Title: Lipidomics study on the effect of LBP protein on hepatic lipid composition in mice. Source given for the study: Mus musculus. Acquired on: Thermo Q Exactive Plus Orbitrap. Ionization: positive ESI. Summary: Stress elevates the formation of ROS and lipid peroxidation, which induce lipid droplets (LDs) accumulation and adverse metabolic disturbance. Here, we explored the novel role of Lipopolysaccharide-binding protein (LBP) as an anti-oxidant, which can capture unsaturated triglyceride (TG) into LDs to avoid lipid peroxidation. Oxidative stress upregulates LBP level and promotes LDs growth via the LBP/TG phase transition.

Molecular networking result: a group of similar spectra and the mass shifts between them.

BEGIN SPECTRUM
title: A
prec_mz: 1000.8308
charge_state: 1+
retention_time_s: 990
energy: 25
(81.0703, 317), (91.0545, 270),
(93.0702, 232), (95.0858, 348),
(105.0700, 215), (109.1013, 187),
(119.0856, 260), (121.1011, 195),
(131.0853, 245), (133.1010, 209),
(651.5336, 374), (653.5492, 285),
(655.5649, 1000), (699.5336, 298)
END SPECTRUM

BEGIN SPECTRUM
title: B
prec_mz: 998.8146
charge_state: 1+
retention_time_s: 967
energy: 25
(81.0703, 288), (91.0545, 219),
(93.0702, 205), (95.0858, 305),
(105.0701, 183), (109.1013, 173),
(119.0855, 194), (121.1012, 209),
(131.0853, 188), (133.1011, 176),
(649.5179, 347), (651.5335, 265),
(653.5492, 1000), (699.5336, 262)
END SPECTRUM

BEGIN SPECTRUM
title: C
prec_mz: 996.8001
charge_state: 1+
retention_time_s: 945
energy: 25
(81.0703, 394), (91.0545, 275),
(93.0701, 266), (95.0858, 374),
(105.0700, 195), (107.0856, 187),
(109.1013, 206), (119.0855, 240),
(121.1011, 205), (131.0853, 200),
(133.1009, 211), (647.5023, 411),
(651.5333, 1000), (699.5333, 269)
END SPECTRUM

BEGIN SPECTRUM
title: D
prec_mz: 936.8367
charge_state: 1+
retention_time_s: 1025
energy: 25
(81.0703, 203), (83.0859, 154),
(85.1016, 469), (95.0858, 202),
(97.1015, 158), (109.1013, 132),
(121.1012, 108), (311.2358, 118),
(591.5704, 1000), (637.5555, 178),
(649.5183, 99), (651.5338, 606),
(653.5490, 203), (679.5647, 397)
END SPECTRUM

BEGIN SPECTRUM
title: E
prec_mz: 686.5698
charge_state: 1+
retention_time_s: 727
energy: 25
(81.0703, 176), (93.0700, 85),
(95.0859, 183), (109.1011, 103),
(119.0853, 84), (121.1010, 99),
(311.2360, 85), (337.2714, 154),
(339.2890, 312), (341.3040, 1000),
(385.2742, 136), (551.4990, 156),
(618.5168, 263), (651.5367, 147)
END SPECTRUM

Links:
A = B +H2 (2.0162)
A = C +H4 (4.0307)
A = D +C4O (63.9941)
A = E +C22H34O (314.2610)

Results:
A: Fragments: 655.5649 C43H75O4+, 651.5336 C43H71O4+. Ion formula probably C65H110NO6+.
B: Level 3: TG 62:11 | C65H104O6 | [M+NH4]+.
C: [M+NH4]+ of TG 62:12, C65H102O6 (rule-based lipid annotation).
D: Fragments: 651.5338 C43H71O4+, 591.5704 C39H75O3+, 85.1016 C6H13+. Ion formula probably C61H110NO5+.
E: Main product ions: 651.5367 C43H71O4+, 385.2742 C25H37O3+, 339.2890 C21H39O3+, 109.1011 C8H13+, 95.0859 C7H11+, 81.0703 C6H9+. [M+NH4]+ of DG 18:0_22:6, C43H72O5 (rule-based lipid annotation). Double-bond positions are not determined.
